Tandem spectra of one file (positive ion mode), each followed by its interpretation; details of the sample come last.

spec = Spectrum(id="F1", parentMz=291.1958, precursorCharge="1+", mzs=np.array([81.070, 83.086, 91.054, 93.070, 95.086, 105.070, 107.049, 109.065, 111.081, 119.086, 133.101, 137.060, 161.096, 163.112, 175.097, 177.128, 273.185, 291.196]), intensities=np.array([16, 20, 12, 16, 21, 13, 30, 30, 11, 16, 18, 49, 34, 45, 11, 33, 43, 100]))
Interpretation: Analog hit: FA 18:4;O | [M+H-H2O]+ | delta +15.9949 | +O. (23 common, 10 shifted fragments) Ion formula C18H27O3+. Treat the relationship as a lead only. Eluted at 5.2 min.
Assigned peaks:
  291.196 C18H27O3+ (precursor)
  273.185 C18H25O2+
  177.128 C12H17O+
  163.112 C11H15O+
  161.096 C11H13O+
  137.060 C8H9O2+
  133.101 C10H13+
  119.086 C9H11+
  111.081 C7H11O+
  109.065 C7H9O+
  107.049 C7H7O+
  105.070 C8H9+
  95.086 C7H11+
  93.070 C7H9+
  91.054 C7H7+
  83.086 C6H11+
  81.070 C6H9+

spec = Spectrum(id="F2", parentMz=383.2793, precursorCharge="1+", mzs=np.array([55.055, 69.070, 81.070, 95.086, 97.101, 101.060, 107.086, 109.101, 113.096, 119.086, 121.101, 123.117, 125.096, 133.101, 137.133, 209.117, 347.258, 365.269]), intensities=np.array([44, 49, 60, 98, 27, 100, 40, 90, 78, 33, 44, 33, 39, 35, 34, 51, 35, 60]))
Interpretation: Ion formula C22H39O5+; adduct and structure open. Eluted at 5.2 min.
Assigned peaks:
  365.269 C22H37O4+
  347.258 C22H35O3+
  209.117 C12H17O3+
  137.133 C10H17+
  133.101 C10H13+
  125.096 C8H13O+
  123.117 C9H15+
  119.086 C9H11+
  113.096 C7H13O+
  109.101 C8H13+
  107.086 C8H11+
  101.060 C5H9O2+
  97.101 C7H13+
  95.086 C7H11+
  81.070 C6H9+
  69.070 C5H9+
  55.055 C4H7+

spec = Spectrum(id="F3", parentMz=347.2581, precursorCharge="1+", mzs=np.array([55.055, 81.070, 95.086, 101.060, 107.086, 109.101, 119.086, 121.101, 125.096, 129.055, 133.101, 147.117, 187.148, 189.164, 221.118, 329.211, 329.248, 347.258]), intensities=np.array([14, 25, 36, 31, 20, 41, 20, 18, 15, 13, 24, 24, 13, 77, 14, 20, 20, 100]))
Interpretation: Ion formula C22H35O3+; adduct and structure open. Co-elutes with F2, which gives this ion as a fragment: possibly formed in the source. Eluted at 5.3 min.
Assigned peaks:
  347.258 C22H35O3+ (precursor)
  329.248 C22H33O2+
  221.118 C13H17O3+
  189.164 C14H21+
  187.148 C14H19+
  147.117 C11H15+
  133.101 C10H13+
  129.055 C6H9O3+
  125.096 C8H13O+
  119.086 C9H11+
  109.101 C8H13+
  107.086 C8H11+
  101.060 C5H9O2+
  95.086 C7H11+
  81.070 C6H9+
  55.055 C4H7+

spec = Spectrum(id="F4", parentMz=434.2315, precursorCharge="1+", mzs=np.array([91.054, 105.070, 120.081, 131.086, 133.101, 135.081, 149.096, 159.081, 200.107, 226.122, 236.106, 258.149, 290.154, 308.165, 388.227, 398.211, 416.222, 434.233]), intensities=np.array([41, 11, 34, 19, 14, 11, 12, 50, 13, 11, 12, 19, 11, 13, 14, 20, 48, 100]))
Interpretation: Ion formula C27H32NO4+; adduct and structure open. May be an in-source fragment. Eluted at 5.4 min.
Assigned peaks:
  434.233 C27H32NO4+ (precursor)
  416.222 C27H30NO3+
  398.211 C27H28NO2+
  388.227 C26H30NO2+
  308.165 C20H22NO2+
  290.154 C20H20NO+
  258.149 C16H20NO2+
  236.106 C16H14NO+
  226.122 C15H16NO+
  200.107 C13H14NO+
  159.081 C11H11O+
  149.096 C10H13O+
  135.081 C9H11O+
  133.101 C10H13+
  131.086 C10H11+
  120.081 C8H10N+
  105.070 C8H9+
  91.054 C7H7+

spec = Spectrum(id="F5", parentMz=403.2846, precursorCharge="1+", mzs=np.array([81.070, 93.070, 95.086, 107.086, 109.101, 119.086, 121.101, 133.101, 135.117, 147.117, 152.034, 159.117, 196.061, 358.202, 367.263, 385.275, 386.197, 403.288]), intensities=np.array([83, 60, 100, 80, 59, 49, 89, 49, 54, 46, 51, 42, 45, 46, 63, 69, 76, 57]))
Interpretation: [M+H]+ of C25H38O4. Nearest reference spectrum terpestacin, CC1=CCC2(C)C(=O)C(=O)C(=C(C)CO)C2CCC(C)C(O)CCC(C)=CCC1; the fit is partial, so an isomer is as likely. Eluted at 5.6 min.
Assigned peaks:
  403.288 C25H39O4+ (precursor)
  385.275 C25H37O3+
  367.263 C25H35O2+
  159.117 C12H15+
  147.117 C11H15+
  135.117 C10H15+
  133.101 C10H13+
  119.086 C9H11+
  109.101 C8H13+
  107.086 C8H11+
  95.086 C7H11+
  93.070 C7H9+
  81.070 C6H9+

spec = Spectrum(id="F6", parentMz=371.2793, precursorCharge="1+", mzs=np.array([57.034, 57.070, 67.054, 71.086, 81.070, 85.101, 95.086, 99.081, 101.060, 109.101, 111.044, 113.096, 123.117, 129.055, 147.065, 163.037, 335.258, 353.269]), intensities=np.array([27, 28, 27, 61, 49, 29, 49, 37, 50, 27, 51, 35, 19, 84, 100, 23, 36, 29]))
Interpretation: C21H39O5+; most likely C21H38O5 as [M+H]+. No structure assigned. Eluted at 5.7 min.
Assigned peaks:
  353.269 C21H37O4+
  335.258 C21H35O3+
  147.065 C6H11O4+
  129.055 C6H9O3+
  123.117 C9H15+
  113.096 C7H13O+
  111.044 C6H7O2+
  109.101 C8H13+
  101.060 C5H9O2+
  99.081 C6H11O+
  95.086 C7H11+
  85.101 C6H13+
  81.070 C6H9+
  71.086 C5H11+
  67.054 C5H7+
  57.070 C4H9+
  57.034 C3H5O+

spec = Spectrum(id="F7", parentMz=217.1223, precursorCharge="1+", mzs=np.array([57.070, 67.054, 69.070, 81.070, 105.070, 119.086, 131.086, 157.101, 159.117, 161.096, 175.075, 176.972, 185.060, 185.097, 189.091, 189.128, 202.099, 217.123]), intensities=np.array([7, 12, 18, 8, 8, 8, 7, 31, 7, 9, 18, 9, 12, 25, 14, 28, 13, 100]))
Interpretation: Ion formula C14H17O2+; adduct and structure open. Eluted at 5.8 min.
Assigned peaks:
  217.123 C14H17O2+ (precursor)
  202.099 C13H14O2+•
  189.128 C13H17O+
  189.091 C12H13O2+
  185.097 C13H13O+
  175.075 C11H11O2+
  161.096 C11H13O+
  159.117 C12H15+
  157.101 C12H13+
  131.086 C10H11+
  119.086 C9H11+
  105.070 C8H9+
  81.070 C6H9+
  69.070 C5H9+
  67.054 C5H7+
  57.070 C4H9+

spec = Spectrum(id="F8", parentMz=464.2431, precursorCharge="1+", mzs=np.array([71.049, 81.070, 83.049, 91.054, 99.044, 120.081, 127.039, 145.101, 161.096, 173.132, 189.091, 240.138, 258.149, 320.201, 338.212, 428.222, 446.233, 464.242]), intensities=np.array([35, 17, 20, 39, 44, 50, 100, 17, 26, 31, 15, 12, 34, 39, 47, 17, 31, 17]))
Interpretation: Ion formula C28H34NO5+; adduct and structure open. Eluted at 5.9 min.
Assigned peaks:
  464.242 C28H34NO5+ (precursor)
  446.233 C28H32NO4+
  428.222 C28H30NO3+
  338.212 C22H28NO2+
  320.201 C22H26NO+
  258.149 C16H20NO2+
  240.138 C16H18NO+
  189.091 C12H13O2+
  173.132 C13H17+
  161.096 C11H13O+
  145.101 C11H13+
  127.039 C6H7O3+
  120.081 C8H10N+
  99.044 C5H7O2+
  91.054 C7H7+
  83.049 C5H7O+
  81.070 C6H9+
  71.049 C4H7O+

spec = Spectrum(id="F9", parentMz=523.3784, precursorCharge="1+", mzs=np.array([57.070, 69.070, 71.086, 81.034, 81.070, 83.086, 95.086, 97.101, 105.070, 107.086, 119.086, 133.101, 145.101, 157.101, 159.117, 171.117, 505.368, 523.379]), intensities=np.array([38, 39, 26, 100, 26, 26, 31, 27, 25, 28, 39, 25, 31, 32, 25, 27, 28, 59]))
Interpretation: Ion formula C34H51O4+; adduct and structure open. Class: Prenol lipids. Eluted at 6.0 min.
Assigned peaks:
  523.379 C34H51O4+ (precursor)
  505.368 C34H49O3+
  171.117 C13H15+
  159.117 C12H15+
  157.101 C12H13+
  145.101 C11H13+
  133.101 C10H13+
  119.086 C9H11+
  107.086 C8H11+
  105.070 C8H9+
  97.101 C7H13+
  95.086 C7H11+
  83.086 C6H11+
  81.070 C6H9+
  81.034 C5H5O+
  71.086 C5H11+
  69.070 C5H9+
  57.070 C4H9+

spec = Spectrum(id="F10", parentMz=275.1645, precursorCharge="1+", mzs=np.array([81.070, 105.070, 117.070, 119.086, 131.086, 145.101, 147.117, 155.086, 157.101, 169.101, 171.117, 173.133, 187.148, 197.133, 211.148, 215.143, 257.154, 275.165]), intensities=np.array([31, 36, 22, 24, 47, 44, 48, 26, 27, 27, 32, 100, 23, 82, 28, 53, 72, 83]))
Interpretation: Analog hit: a known compound | COC(=O)C1(C)CCCC2(C)C3CCC4CC3(CCC12)CC4C(=O)O | [M+H-H2O]+ | delta -56.0626 | -C4H8. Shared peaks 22, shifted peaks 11. Ion formula C17H23O3+. Treat the relationship as a lead only. Eluted at 6.1 min.
Assigned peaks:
  275.165 C17H23O3+ (precursor)
  257.154 C17H21O2+
  215.143 C15H19O+
  211.148 C16H19+
  197.133 C15H17+
  187.148 C14H19+
  173.133 C13H17+
  171.117 C13H15+
  169.101 C13H13+
  157.101 C12H13+
  155.086 C12H11+
  147.117 C11H15+
  145.101 C11H13+
  131.086 C10H11+
  119.086 C9H11+
  117.070 C9H9+
  105.070 C8H9+
  81.070 C6H9+

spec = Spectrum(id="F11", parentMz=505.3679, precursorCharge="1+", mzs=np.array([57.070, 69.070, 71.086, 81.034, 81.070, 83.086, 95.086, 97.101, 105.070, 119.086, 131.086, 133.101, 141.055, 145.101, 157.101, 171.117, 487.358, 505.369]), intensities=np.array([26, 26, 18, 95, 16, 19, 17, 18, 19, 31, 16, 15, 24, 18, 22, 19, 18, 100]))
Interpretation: Best ion formula, uncertain: C34H49O3+. May be an in-source fragment of F9. Eluted at 6.1 min.
Assigned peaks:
  505.369 C34H49O3+ (precursor)
  487.358 C34H47O2+
  171.117 C13H15+
  157.101 C12H13+
  145.101 C11H13+
  141.055 C7H9O3+
  133.101 C10H13+
  131.086 C10H11+
  119.086 C9H11+
  105.070 C8H9+
  97.101 C7H13+
  95.086 C7H11+
  83.086 C6H11+
  81.070 C6H9+
  81.034 C5H5O+
  71.086 C5H11+
  69.070 C5H9+
  57.070 C4H9+

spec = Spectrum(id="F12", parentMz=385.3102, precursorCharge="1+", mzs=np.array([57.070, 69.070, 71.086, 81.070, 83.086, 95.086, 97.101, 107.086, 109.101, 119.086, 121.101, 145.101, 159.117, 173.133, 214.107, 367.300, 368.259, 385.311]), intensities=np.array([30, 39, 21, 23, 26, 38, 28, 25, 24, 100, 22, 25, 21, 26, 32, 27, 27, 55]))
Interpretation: Ion formula C26H41O2+; adduct and structure open. Class: Prenol lipids. Eluted at 6.1 min.
Assigned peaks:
  385.311 C26H41O2+ (precursor)
  367.300 C26H39O+
  173.133 C13H17+
  159.117 C12H15+
  145.101 C11H13+
  119.086 C9H11+
  109.101 C8H13+
  107.086 C8H11+
  97.101 C7H13+
  95.086 C7H11+
  83.086 C6H11+
  81.070 C6H9+
  71.086 C5H11+
  69.070 C5H9+
  57.070 C4H9+

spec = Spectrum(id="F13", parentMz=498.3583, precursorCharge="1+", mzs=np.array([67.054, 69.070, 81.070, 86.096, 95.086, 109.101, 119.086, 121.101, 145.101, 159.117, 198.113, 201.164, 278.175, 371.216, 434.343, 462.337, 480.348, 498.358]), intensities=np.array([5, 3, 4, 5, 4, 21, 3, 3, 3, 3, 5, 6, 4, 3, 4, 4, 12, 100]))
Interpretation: Ion formula C31H48NO4+; adduct and structure open. Eluted at 6.2 min.
Assigned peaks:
  498.358 C31H48NO4+ (precursor)
  480.348 C31H46NO3+
  462.337 C31H44NO2+
  434.343 C30H44NO+
  278.175 C16H24NO3+
  201.164 C15H21+
  198.113 C10H16NO3+
  159.117 C12H15+
  145.101 C11H13+
  119.086 C9H11+
  109.101 C8H13+
  95.086 C7H11+
  86.096 C5H12N+
  81.070 C6H9+
  69.070 C5H9+
  67.054 C5H7+

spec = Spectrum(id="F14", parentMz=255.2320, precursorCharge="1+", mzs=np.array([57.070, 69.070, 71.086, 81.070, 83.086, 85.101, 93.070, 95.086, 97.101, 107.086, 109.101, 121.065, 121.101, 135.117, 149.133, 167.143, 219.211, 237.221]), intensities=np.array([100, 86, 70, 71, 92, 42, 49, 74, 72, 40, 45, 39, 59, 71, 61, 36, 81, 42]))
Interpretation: C16H32O3, seen as [M+H-H2O]+. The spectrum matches 16-hydroxypalmitic acid, O=C(O)CCCCCCCCCCCCCCCO (MSI level 2). Shorthand FA 16:0;O. Branching and double-bond position are not determined by this spectrum. Belongs to Fatty Acyls. Eluted at 6.3 min.
Assigned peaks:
  237.221 C16H29O+
  219.211 C16H27+
  167.143 C11H19O+
  135.117 C10H15+
  109.101 C8H13+
  107.086 C8H11+
  97.101 C7H13+
  95.086 C7H11+
  93.070 C7H9+
  85.101 C6H13+
  83.086 C6H11+
  81.070 C6H9+
  71.086 C5H11+
  69.070 C5H9+
  57.070 C4H9+

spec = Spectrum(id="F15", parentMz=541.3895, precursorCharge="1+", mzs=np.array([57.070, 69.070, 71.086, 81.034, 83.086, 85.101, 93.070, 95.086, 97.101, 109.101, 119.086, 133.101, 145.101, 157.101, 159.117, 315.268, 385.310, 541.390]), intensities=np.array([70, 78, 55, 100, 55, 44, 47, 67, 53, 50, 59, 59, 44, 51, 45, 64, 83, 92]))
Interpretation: Ion formula C34H53O5+; adduct and structure open. Eluted at 6.3 min.
Assigned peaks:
  541.390 C34H53O5+ (precursor)
  385.310 C26H41O2+
  315.268 C22H35O+
  159.117 C12H15+
  157.101 C12H13+
  145.101 C11H13+
  133.101 C10H13+
  119.086 C9H11+
  109.101 C8H13+
  97.101 C7H13+
  95.086 C7H11+
  93.070 C7H9+
  85.101 C6H13+
  83.086 C6H11+
  81.034 C5H5O+
  71.086 C5H11+
  69.070 C5H9+
  57.070 C4H9+

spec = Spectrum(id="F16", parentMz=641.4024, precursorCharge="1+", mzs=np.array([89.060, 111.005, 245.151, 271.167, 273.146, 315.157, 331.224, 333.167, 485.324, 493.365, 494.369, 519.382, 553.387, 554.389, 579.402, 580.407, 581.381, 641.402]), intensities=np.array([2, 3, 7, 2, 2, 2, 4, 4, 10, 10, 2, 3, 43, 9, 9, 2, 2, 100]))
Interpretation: C36H58NaO8+; most likely C36H58O8 as [M+Na]+. No structure assigned. Eluted at 6.9 min.
Assigned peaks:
  641.402 C36H58NaO8+ (precursor)
  581.381 C34H54NaO6+
  579.402 C35H56NaO5+
  553.387 C33H54NaO5+
  519.382 C33H52NaO3+
  493.365 C31H50NaO3+
  485.324 C28H46NaO5+
  333.167 C17H26NaO5+
  331.224 C19H32NaO3+
  315.157 C17H24NaO4+
  273.146 C15H22NaO3+
  271.167 C16H24NaO2+
  245.151 C14H22NaO2+
  111.005 C3H4NaO3+

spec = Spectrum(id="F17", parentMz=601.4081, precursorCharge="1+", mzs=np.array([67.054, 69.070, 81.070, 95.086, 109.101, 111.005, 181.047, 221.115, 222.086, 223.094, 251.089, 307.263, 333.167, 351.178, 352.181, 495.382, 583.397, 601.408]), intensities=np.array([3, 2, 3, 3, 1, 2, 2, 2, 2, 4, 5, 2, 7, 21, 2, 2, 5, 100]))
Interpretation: C34H58NaO7+; most likely C34H58O7 as [M+Na]+. No structure assigned. Eluted at 7.0 min.
Assigned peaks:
  601.408 C34H58NaO7+ (precursor)
  583.397 C34H56NaO6+
  495.382 C31H52NaO3+
  351.178 C17H28NaO6+
  333.167 C17H26NaO5+
  307.263 C20H35O2+
  251.089 C11H16NaO5+
  223.094 C10H16NaO4+
  221.115 C11H18NaO3+
  181.047 C7H10NaO4+
  111.005 C3H4NaO3+
  109.101 C8H13+
  95.086 C7H11+
  81.070 C6H9+
  69.070 C5H9+
  67.054 C5H7+

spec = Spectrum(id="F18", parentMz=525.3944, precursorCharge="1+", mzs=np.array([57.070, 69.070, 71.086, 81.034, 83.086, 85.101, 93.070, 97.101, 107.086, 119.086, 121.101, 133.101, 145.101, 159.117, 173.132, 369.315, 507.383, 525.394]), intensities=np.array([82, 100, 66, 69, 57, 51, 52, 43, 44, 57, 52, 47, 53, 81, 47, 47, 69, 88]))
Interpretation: Ion formula C34H53O4+; adduct and structure open. Class: Prenol lipids. Eluted at 7.0 min.
Assigned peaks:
  525.394 C34H53O4+ (precursor)
  507.383 C34H51O3+
  369.315 C26H41O+
  173.132 C13H17+
  159.117 C12H15+
  145.101 C11H13+
  133.101 C10H13+
  119.086 C9H11+
  107.086 C8H11+
  97.101 C7H13+
  93.070 C7H9+
  85.101 C6H13+
  83.086 C6H11+
  81.034 C5H5O+
  71.086 C5H11+
  69.070 C5H9+
  57.070 C4H9+

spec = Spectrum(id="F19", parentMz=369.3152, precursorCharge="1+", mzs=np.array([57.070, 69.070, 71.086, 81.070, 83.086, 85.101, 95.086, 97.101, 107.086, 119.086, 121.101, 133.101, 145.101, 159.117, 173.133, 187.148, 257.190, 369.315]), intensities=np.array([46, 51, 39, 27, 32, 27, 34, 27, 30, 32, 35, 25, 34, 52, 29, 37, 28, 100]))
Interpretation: Ion formula C26H41O+; adduct and structure open. Possibly an in-source product of F18. Eluted at 7.0 min.
Assigned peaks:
  369.315 C26H41O+ (precursor)
  257.190 C18H25O+
  187.148 C14H19+
  173.133 C13H17+
  159.117 C12H15+
  145.101 C11H13+
  133.101 C10H13+
  119.086 C9H11+
  107.086 C8H11+
  97.101 C7H13+
  95.086 C7H11+
  85.101 C6H13+
  83.086 C6H11+
  81.070 C6H9+
  71.086 C5H11+
  69.070 C5H9+
  57.070 C4H9+

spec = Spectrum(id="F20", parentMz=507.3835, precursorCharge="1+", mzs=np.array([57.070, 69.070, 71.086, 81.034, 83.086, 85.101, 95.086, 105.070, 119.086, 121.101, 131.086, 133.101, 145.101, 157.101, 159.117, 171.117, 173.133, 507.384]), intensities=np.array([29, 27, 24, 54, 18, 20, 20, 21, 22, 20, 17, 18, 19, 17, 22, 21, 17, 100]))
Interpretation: Best ion formula, uncertain: C34H51O3+. May be an in-source fragment of F18. Eluted at 7.0 min.
Assigned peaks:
  507.384 C34H51O3+ (precursor)
  173.133 C13H17+
  171.117 C13H15+
  159.117 C12H15+
  157.101 C12H13+
  145.101 C11H13+
  133.101 C10H13+
  131.086 C10H11+
  119.086 C9H11+
  105.070 C8H9+
  95.086 C7H11+
  85.101 C6H13+
  83.086 C6H11+
  81.034 C5H5O+
  71.086 C5H11+
  69.070 C5H9+
  57.070 C4H9+

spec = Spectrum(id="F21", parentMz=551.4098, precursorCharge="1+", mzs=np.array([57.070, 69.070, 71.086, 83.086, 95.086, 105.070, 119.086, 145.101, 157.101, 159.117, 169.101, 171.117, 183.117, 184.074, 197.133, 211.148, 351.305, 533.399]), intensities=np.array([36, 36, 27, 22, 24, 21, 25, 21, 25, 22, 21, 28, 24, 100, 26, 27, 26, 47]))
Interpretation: Precursor ion composition C36H55O4+; no structure assigned. Eluted at 7.1 min.
Assigned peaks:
  533.399 C36H53O3+
  351.305 C26H39+
  211.148 C16H19+
  197.133 C15H17+
  184.074 C9H12O4+•
  183.117 C14H15+
  171.117 C13H15+
  169.101 C13H13+
  159.117 C12H15+
  157.101 C12H13+
  145.101 C11H13+
  119.086 C9H11+
  105.070 C8H9+
  95.086 C7H11+
  83.086 C6H11+
  71.086 C5H11+
  69.070 C5H9+
  57.070 C4H9+

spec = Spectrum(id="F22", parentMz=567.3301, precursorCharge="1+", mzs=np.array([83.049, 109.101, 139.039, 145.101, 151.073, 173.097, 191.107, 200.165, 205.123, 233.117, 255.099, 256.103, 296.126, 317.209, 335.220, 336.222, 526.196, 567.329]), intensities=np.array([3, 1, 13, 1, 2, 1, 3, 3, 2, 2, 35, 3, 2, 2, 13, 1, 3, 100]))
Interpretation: C32H48NaO7+; most likely C32H48O7 as [M+Na]+. No structure assigned. Eluted at 7.2 min.
Assigned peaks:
  567.329 C32H48NaO7+ (precursor)
  335.220 C18H32NaO4+
  317.209 C18H30NaO3+
  255.099 C14H16NaO3+
  233.117 C14H17O3+
  205.123 C13H17O2+
  191.107 C12H15O2+
  151.073 C7H12NaO2+
  145.101 C11H13+
  139.039 C7H7O3+
  83.049 C5H7O+

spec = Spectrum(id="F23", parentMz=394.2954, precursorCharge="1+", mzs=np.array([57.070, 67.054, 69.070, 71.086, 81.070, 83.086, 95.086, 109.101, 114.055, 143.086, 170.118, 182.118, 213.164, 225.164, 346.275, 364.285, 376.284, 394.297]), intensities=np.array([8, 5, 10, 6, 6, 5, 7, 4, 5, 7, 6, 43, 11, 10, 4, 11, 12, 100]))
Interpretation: Ion formula C23H40NO4+; adduct and structure open. Eluted at 7.3 min.
Assigned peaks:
  394.297 C23H40NO4+ (precursor)
  376.284 C23H38NO3+
  364.285 C22H38NO3+
  346.275 C22H36NO2+
  213.164 C16H21+
  182.118 C10H16NO2+
  170.118 C9H16NO2+
  143.086 C11H11+
  114.055 C5H8NO2+
  109.101 C8H13+
  95.086 C7H11+
  83.086 C6H11+
  81.070 C6H9+
  71.086 C5H11+
  69.070 C5H9+
  67.054 C5H7+
  57.070 C4H9+

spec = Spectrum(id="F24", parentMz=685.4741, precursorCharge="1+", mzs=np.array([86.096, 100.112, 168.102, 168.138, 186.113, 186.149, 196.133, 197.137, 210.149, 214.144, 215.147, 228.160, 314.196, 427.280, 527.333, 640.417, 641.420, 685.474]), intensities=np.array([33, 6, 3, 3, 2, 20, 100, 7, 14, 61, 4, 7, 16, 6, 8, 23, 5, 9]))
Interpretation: Ion formula C35H65N4O9+; adduct and structure open. Class: Peptidomimetics. Eluted at 7.4 min.
Assigned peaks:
  685.474 C35H65N4O9+ (precursor)
  640.417 C33H58N3O9+
  527.333 C27H47N2O8+
  427.280 C22H39N2O6+
  314.196 C16H28NO5+
  228.160 C12H22NO3+
  214.144 C11H20NO3+
  210.149 C12H20NO2+
  196.133 C11H18NO2+
  186.149 C10H20NO2+
  100.112 C6H14N+
  86.096 C5H12N+

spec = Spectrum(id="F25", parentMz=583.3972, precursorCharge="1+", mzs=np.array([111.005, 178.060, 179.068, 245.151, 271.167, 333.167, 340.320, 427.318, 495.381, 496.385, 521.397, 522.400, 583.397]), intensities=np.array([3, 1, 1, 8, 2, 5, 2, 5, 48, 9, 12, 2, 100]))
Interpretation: C34H56NaO6+; most likely C34H56O6 as [M+Na]+. No structure assigned. Class: Prenol lipids. Eluted at 7.4 min.
Assigned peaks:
  583.397 C34H56NaO6+ (precursor)
  521.397 C33H54NaO3+
  495.381 C31H52NaO3+
  427.318 C26H44NaO3+
  333.167 C17H26NaO5+
  245.151 C14H22NaO2+
  111.005 C3H4NaO3+

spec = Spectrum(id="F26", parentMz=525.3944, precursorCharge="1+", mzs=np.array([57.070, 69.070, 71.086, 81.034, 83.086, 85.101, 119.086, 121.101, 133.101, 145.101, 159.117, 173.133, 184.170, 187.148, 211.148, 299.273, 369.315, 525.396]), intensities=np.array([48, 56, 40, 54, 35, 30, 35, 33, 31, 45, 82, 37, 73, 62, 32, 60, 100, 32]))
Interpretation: Ion formula C34H53O4+; adduct and structure open. Class: Prenol lipids. Eluted at 7.4 min.
Assigned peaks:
  525.396 C34H53O4+ (precursor)
  369.315 C26H41O+
  299.273 C22H35+
  211.148 C16H19+
  187.148 C14H19+
  173.133 C13H17+
  159.117 C12H15+
  145.101 C11H13+
  133.101 C10H13+
  119.086 C9H11+
  85.101 C6H13+
  83.086 C6H11+
  81.034 C5H5O+
  71.086 C5H11+
  69.070 C5H9+
  57.070 C4H9+

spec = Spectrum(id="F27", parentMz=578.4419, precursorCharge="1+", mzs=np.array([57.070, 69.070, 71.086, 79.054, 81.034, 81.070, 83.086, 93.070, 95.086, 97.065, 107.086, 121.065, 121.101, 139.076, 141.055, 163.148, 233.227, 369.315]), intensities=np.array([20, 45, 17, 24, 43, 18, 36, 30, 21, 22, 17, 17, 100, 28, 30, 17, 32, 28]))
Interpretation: C34H60NO6+; most likely C34H56O6 as [M+NH4]+. No structure assigned. Eluted at 7.4 min.
Assigned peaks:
  369.315 C26H41O+
  233.227 C17H29+
  163.148 C12H19+
  141.055 C7H9O3+
  139.076 C8H11O2+
  121.065 C8H9O+
  107.086 C8H11+
  97.065 C6H9O+
  95.086 C7H11+
  93.070 C7H9+
  83.086 C6H11+
  81.070 C6H9+
  81.034 C5H5O+
  79.054 C6H7+
  71.086 C5H11+
  69.070 C5H9+
  57.070 C4H9+

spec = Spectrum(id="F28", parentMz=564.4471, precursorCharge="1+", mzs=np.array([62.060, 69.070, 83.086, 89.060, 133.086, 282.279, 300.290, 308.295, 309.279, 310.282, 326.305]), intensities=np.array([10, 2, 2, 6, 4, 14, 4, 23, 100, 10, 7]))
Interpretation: Ion formula C30H62NO8+; adduct and structure open. Class: Fatty Acyls. Eluted at 8.5 min.
Assigned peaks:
  326.305 C20H40NO2+
  309.279 C20H37O2+
  308.295 C20H38NO+
  282.279 C18H36NO+

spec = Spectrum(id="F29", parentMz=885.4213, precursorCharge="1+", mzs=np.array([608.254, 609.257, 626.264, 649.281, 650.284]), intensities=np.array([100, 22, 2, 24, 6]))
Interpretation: No confident match or formula. Eluted at 8.8 min.

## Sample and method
Organism or sample type: Alternaria
Instrument: Q Exactive
Material: fungal culture extract
Extract: ethyl acetate
Method: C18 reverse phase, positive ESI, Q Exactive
Time: 3 weeks
Study: Chemical and Genetic Fungal Diversity
